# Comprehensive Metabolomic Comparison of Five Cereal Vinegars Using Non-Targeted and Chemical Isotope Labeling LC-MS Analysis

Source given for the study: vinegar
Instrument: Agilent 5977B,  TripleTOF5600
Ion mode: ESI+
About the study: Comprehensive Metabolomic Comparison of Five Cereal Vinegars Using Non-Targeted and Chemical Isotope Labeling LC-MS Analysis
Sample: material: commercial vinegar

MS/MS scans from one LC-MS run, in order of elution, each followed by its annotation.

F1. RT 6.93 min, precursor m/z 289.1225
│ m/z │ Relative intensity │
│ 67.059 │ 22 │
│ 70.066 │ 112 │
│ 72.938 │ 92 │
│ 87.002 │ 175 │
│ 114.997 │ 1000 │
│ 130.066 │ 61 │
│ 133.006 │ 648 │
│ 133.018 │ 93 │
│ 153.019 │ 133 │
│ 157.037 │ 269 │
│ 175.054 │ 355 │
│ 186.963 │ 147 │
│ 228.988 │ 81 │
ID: No annotation.

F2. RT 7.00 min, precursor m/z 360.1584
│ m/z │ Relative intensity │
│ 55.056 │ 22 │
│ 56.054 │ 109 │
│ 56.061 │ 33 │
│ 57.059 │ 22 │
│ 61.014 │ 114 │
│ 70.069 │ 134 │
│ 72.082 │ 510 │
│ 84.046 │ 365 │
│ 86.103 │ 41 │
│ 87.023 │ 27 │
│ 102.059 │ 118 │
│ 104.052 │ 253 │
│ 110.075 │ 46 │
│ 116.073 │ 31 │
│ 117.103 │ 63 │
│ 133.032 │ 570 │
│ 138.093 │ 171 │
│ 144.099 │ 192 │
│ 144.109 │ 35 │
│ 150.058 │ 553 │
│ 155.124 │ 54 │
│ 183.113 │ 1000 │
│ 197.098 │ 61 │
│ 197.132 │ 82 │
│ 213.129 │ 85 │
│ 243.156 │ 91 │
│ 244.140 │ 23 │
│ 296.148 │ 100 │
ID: Assigned ions: 183.113 C9H15N2O2+, 150.058 C5H12NO2S+, 133.032 C5H9O2S+, 104.052 C4H10NS+. Composition C15H26N3O5S+; not identified further.
Structure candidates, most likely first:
- Glu-Val-Met, CSCCC(NC(=O)C(NC(=O)C(N)CCC(=O)O)C(C)C)C(=O)O as [M+H-H2O]+: 7%
- CSCCC(NC(=O)C(NC(=O)C1CCC(=O)N1)C(C)C)C(=O)O as [M+H]+ (in silico): 3%
- other: 90%

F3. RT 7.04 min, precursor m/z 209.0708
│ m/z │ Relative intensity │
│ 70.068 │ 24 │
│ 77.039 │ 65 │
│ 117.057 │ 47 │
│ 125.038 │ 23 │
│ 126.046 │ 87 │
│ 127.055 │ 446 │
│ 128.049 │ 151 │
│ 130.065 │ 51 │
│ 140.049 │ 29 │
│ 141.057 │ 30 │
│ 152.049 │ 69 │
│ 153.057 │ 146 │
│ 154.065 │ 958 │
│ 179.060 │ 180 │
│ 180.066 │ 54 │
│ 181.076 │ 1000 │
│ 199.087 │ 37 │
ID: Peaks explained: 181.076 C12H9N2+, 154.065 C11H8N+. Composition C13H9N2O+; not identified further.

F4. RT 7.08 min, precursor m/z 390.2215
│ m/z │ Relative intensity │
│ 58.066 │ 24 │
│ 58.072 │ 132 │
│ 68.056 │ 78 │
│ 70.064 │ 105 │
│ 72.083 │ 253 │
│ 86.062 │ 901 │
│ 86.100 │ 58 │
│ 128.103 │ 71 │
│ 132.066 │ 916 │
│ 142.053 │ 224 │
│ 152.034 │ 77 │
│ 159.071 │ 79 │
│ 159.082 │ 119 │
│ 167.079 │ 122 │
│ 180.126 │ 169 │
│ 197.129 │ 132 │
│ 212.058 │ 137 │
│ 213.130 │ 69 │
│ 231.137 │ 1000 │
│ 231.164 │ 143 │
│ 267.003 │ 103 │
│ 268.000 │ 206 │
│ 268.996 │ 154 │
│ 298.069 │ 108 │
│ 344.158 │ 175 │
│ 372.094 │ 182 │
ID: Assigned ions: 231.137 C15H19O2+, 197.129 C10H17N2O2+, 152.034 C7H6NO3+, 132.066 C5H10NO3+. Ion C17H32N3O7+, likely [M+H]+ of C17H31N3O7; structure open.

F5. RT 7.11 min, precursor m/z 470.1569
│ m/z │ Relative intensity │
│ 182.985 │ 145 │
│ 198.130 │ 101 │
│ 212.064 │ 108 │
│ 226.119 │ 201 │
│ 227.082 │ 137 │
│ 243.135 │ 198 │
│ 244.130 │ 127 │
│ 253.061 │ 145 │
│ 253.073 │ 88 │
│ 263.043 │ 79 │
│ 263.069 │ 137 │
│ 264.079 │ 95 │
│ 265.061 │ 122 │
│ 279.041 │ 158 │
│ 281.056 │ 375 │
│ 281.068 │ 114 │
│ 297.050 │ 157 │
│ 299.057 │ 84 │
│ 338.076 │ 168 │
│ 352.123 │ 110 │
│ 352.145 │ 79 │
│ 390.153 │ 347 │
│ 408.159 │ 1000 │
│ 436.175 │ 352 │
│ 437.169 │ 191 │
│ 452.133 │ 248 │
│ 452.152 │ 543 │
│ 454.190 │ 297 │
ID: No confident match or formula.

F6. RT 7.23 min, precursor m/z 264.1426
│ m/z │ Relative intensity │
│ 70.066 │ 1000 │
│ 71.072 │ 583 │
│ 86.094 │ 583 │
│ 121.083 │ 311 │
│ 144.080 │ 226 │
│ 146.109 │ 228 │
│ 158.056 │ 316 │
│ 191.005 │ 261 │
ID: No annotation.

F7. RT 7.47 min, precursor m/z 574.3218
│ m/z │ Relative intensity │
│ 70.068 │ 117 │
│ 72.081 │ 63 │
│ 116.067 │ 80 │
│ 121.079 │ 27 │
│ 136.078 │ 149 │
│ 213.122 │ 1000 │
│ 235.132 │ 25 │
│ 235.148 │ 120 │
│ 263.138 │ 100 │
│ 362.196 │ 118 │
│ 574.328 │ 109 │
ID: Ion C29H44N5O7+, likely [M+H]+ of C29H43N5O7; structure open. Likely class: Polypeptides.

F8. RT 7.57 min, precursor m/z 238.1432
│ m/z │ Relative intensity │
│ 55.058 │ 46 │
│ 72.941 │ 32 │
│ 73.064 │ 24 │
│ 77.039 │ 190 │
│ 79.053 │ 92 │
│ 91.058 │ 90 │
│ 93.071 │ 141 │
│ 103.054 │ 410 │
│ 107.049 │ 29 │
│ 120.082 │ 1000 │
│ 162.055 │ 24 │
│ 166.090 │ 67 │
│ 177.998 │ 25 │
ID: Composition C13H20NO3+; not identified further. Likely class: Carboxylic acids and derivatives.

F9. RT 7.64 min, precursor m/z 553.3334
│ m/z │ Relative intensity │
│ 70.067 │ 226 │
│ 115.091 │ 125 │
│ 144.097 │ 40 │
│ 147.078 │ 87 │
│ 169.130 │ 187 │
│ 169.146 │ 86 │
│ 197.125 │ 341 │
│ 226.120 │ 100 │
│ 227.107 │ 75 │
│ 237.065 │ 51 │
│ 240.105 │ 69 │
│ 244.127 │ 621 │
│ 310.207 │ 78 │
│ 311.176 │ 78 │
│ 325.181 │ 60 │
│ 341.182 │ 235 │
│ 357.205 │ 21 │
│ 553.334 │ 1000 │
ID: Fragment formulas: 341.182 C15H25N4O5+, 244.127 C5H18N5O6+, 197.125 C5H17N4O4+. Ion C26H45N6O7+, likely [M+H]+ of C26H44N6O7; structure open. Likely class: Polypeptides.

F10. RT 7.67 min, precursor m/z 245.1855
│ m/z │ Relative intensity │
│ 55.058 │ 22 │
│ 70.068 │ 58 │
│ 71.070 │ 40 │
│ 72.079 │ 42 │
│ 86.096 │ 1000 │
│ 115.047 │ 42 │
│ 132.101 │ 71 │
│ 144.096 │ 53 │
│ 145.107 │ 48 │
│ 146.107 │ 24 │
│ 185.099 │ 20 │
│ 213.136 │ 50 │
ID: Ion C12H25N2O3+, likely [M+H]+ of C12H24N2O3; structure open. Likely class: Carboxylic acids and derivatives.
Structure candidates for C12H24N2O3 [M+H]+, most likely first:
- Leucylleucine, CC(C)CC(N)C(=O)NC(CC(C)C)C(=O)O: 17%
- H-Leu-Ile-OH, CCC(C)C(NC(=O)C(N)CC(C)C)C(=O)O: 10%
- H-Ile-Leu-OH, CCC(C)C(N)C(=O)NC(CC(C)C)C(=O)O: 4%
- other: 69%

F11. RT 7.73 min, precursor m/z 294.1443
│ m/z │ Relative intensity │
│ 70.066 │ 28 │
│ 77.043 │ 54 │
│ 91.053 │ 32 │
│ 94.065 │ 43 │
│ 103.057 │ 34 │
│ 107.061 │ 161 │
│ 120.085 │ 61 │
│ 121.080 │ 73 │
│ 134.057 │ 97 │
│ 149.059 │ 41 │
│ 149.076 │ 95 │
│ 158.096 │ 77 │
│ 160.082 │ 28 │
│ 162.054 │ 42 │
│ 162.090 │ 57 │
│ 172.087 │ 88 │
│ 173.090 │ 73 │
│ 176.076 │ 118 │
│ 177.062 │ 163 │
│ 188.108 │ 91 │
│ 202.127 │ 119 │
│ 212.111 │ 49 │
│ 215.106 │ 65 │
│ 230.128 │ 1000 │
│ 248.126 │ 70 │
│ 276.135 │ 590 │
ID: Ion C14H20N3O4+, likely [M+H]+ of C14H19N3O4; structure open.

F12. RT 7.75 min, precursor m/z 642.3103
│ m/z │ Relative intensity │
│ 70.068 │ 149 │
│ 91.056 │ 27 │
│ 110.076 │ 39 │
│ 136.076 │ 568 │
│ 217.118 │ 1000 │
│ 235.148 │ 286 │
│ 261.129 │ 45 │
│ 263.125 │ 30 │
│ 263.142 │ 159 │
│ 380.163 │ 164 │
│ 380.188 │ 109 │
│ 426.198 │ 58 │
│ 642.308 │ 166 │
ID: Ion C32H44N5O9+, likely [M+H]+ of C32H43N5O9; structure open. Likely class: Polypeptides.
Structure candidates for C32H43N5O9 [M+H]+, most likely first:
- CC(C)C(NC(=O)C(N)Cc1ccc(O)cc1)C(=O)NC(Cc1ccc(O)cc1)C(=O)N1CCCC1C(=O)NC(C(=O)O)C(C)O (in silico): 11%
- other: 89%

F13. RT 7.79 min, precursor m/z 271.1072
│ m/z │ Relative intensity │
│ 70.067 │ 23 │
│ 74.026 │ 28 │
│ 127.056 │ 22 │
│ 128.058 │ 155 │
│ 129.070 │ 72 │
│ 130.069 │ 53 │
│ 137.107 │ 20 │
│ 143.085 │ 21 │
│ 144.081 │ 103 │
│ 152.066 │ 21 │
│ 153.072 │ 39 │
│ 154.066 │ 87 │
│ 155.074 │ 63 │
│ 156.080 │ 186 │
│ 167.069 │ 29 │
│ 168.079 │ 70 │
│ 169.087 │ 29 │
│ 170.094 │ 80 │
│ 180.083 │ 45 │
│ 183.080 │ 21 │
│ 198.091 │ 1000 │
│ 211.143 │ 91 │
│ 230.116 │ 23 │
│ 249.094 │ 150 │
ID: Fragments: 198.091 C13H12NO+, 156.080 C11H10N+, 154.066 C11H8N+, 144.081 C10H10N+. Ion C15H15N2O3+, likely [M+H]+ of C15H14N2O3; structure open.

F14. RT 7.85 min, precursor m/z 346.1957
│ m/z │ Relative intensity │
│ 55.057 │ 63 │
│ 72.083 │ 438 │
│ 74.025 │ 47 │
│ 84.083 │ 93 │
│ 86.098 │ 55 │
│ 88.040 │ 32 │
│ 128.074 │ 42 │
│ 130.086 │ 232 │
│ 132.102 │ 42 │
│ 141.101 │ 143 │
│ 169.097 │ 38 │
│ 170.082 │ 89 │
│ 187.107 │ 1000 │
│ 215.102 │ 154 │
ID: Assigned ions: 215.102 C9H15N2O4+, 187.107 C8H15N2O3+, 170.082 C8H12NO3+, 141.101 C7H13N2O+, 130.086 C6H12NO2+, 74.025 C2H4NO2+. Ion C15H28N3O6+, likely [M+H]+ of C15H27N3O6; structure open.

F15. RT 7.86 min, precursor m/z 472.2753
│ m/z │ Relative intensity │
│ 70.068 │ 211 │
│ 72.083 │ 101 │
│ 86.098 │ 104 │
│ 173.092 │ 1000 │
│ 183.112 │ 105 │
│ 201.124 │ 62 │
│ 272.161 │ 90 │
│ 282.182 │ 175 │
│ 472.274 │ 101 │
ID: Ion C21H38N5O7+, likely [M+H]+ of C21H37N5O7; structure open. Likely class: Polypeptides.
Structure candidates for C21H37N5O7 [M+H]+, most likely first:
- CC(C)C(NC(=O)C(N)C(C)O)C(=O)NC(C(=O)N1CCCC1C(=O)NCC(=O)O)C(C)C: 6%
- CC(C)C(N)C(=O)NC(C(=O)NC(C(=O)N1CCCC1C(=O)NCC(=O)O)C(C)C)C(C)O (in silico): 5%
- CCC(C)C(N)C(=O)NC(CO)C(=O)NC(C(=O)N1CCCC1C(=O)NCC(=O)O)C(C)C (in silico): 4%
- other: 85%

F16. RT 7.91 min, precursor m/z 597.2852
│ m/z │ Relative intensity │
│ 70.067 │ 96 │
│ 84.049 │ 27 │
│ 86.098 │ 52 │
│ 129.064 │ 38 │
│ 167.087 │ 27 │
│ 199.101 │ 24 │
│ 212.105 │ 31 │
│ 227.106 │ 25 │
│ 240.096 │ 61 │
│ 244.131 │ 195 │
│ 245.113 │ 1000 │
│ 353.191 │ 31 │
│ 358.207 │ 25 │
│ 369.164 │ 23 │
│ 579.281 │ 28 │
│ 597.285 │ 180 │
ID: Ion C26H41N6O10+, likely [M+H]+ of C26H40N6O10; structure open. Likely class: Polypeptides.
Structure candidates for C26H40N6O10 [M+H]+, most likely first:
- CCC(C)C(NC(=O)C(CCC(N)=O)NC(=O)C1CCC(=O)N1)C(=O)N1CCCC1C(=O)NC(CCC(=O)O)C(=O)O (in silico): 15%
- other: 85%

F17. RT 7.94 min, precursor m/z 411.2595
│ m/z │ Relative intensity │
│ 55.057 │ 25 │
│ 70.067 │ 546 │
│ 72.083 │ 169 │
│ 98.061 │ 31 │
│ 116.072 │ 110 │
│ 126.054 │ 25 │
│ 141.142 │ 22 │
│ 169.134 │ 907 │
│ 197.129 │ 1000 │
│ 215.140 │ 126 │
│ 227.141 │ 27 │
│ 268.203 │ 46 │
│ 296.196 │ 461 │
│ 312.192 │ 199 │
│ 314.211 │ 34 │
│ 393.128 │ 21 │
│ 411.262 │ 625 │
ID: Ion C20H35N4O5+, likely [M+H]+ of C20H34N4O5; structure open. Likely class: Polypeptides.
Structure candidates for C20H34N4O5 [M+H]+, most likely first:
- CC(C)C(N)C(=O)N1CCCC1C(=O)NC(C(=O)N1CCCC1C(=O)O)C(C)C (in silico): 21%
- Pro-Val-Val-Pro, CC(C)C(NC(=O)C1CCCN1)C(=O)NC(C(=O)N1CCCC1C(=O)O)C(C)C: 4%
- other: 75%

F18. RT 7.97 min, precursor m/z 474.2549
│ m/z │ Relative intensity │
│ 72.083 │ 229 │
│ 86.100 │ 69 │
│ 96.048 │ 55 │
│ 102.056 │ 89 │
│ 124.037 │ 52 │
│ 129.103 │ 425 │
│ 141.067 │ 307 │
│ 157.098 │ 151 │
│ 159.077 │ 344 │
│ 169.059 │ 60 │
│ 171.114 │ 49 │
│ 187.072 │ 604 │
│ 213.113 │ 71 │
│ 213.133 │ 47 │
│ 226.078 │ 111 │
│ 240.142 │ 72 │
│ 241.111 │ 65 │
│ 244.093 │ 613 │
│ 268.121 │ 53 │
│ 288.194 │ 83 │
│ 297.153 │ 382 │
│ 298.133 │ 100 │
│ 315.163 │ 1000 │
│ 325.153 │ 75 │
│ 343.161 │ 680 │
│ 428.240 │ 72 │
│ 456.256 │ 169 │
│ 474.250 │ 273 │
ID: Peaks explained: 343.161 C14H23N4O6+, 244.093 C9H14N3O5+, 187.072 C7H11N2O4+, 159.077 C6H11N2O3+, 141.067 C6H9N2O2+, 129.103 C6H13N2O+. Ion C20H36N5O8+, likely [M+H]+ of C20H35N5O8; structure open.

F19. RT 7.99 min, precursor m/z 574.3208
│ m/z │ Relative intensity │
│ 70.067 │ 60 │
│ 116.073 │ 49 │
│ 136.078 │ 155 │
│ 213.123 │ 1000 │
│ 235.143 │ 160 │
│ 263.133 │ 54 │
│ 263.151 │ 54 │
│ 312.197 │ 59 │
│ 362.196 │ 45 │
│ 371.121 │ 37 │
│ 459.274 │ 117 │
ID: Peaks explained: 312.197 C20H26NO2+, 213.123 C10H17N2O3+. Ion C29H44N5O7+, likely [M+H]+ of C29H43N5O7; structure open. Likely class: Polypeptides.

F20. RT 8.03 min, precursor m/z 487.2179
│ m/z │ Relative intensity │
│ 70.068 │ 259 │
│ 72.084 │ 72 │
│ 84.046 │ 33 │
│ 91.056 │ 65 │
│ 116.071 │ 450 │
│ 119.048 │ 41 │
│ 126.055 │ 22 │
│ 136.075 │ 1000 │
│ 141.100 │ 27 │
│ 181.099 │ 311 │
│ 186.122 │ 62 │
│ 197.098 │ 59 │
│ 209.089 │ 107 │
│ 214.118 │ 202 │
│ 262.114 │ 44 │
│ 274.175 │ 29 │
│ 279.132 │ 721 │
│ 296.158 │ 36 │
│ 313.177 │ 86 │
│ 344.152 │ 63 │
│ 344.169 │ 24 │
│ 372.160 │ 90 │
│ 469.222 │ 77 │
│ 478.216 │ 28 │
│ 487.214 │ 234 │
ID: Fragment formulas: 136.075 C8H10NO+, 116.071 C5H10NO2+. Ion C24H31N4O7+, likely [M+H]+ of C24H30N4O7; structure open. Likely class: Polypeptides.
Structure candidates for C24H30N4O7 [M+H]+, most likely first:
- O=C1CCC(C(=O)N2CCCC2C(=O)NC(Cc2ccc(O)cc2)C(=O)N2CCCC2C(=O)O)N1 (in silico): 14%
- other: 86%

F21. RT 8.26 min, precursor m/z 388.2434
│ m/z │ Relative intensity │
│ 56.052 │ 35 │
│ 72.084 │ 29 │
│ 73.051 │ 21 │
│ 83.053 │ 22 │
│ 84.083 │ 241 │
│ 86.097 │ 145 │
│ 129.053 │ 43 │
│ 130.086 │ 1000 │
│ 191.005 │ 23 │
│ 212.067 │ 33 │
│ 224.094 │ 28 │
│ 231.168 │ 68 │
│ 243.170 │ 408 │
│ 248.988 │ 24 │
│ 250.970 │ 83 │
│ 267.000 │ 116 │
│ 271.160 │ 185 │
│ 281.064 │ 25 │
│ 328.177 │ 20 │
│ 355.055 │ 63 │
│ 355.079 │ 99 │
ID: Composition C18H34N3O6+; not identified further. This ion alone may not settle the call.

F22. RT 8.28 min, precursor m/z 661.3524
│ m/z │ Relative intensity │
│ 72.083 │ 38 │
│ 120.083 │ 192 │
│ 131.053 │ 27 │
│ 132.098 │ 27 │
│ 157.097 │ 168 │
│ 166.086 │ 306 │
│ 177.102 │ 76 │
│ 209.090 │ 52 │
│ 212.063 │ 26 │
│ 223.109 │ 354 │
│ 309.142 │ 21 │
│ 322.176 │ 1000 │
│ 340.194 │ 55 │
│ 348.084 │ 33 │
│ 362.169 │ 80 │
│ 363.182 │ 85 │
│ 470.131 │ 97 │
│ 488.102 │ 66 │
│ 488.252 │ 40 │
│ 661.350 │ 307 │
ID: Composition C32H49N6O9+; not identified further. This ion alone may not settle the call.
